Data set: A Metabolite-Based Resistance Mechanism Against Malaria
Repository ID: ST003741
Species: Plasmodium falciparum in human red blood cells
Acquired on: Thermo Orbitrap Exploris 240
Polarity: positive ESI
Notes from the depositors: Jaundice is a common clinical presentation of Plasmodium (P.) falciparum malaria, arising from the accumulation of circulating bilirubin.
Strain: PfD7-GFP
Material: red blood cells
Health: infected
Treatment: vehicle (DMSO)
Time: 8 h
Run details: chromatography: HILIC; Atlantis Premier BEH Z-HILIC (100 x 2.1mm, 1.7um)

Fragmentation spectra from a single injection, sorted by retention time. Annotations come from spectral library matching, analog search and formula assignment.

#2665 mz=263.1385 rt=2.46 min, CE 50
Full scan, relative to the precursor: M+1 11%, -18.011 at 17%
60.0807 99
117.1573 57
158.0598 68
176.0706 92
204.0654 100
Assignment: The ion is C14H19N2O3+. Confidence 0.99.
Fragment ions: 204.0654 = C11H10NO3+ (C3H9N lost) | 176.0706 = C10H10NO2+ (C4H9NO lost) | 158.0598 = C10H8NO+ | 60.0807 = C3H10N+

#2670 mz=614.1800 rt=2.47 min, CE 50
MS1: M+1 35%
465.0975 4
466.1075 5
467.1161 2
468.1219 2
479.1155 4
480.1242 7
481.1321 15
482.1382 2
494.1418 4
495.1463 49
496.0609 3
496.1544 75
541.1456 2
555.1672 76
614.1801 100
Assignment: Not annotated.

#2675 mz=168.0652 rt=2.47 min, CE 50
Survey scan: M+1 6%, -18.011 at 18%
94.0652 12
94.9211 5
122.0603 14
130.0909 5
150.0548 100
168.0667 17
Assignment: Likely formula C8H9NO3 ([M+H]+, ion C8H10NO3+). Likely class: Pyridines and derivatives. Confidence 0.99.
Candidates for C8H9NO3 [M+H]+, with the chance of each: Pyridoxal, Cc1ncc(CO)c(C=O)c1O (15%) | none of these (85%)
Fragment ions: 168.0667 = C8H10NO3+ (precursor) | 150.0548 = C8H8NO2+ (H2O lost) | 122.0603 = C7H8NO+ (CH2O2 lost) | 94.0652 = C6H8N+ (C2H2O3 lost)

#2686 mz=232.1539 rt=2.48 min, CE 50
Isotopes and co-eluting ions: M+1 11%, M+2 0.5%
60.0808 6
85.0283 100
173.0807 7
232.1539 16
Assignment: Fragments are those of a acylcarnitine. Mass fits CAR 4:0, C11H21NO4, as [M+H]+. The spectrum gives chain length, not branching or attachment site.
Fragment ions: 232.1539 = C11H22NO4+ (precursor) | 173.0807 = C8H13O4+ (C3H9N lost) | 85.0283 = C4H5O2+ | 60.0808 = C3H10N+

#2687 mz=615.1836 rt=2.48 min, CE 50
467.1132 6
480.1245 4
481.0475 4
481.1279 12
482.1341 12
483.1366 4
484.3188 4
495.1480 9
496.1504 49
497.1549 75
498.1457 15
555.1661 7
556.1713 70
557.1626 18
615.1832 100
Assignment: No annotation.

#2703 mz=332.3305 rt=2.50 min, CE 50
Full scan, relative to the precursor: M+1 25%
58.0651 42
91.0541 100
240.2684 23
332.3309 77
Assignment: [M]+ of C23H42N: Benzyl-dimethyl-tetradecylammonium, CCCCCCCCCCCCCC[N+](C)(C)Cc1ccccc1, or an isomer much like it. Confidence 0.97.
Candidates for C23H42N [M]+, with the chance of each: Benzyl-dimethyl-tetradecylammonium, CCCCCCCCCCCCCC[N+](C)(C)Cc1ccccc1 (97%) | none of these (3%)
Fragment ions: 332.3309 = C23H42N+ (precursor) | 240.2684 = C16H34N+ (C7H8 lost) | 91.0541 = C7H7+ | 58.0651 = C3H8N+

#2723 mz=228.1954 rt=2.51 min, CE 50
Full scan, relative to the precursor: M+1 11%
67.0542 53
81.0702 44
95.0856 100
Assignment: The ion is C13H26NO2+. Confidence 1.00.
Fragment ions: 95.0856 = C7H11+ | 81.0702 = C6H9+ | 67.0542 = C5H7+

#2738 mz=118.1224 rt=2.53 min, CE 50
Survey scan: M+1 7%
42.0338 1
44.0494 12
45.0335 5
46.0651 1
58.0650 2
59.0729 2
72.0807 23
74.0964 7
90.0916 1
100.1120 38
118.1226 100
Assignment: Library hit: N,N-Diethylethanolamine; C6H15NO; [M+H]+; CCN(CC)CCO. No standard was run, so an isomer is possible.
Fragment ions: 118.1226 = C6H16NO+ (precursor) | 100.1120 = C6H14N+ (H2O lost) | 74.0964 = C4H12N+ (C2H4O lost) | 72.0807 = C4H10N+ (C2H6O lost) | 45.0335 = C2H5O+ (C4H11N lost) | 44.0494 = C2H6N+ (C4H10O lost)
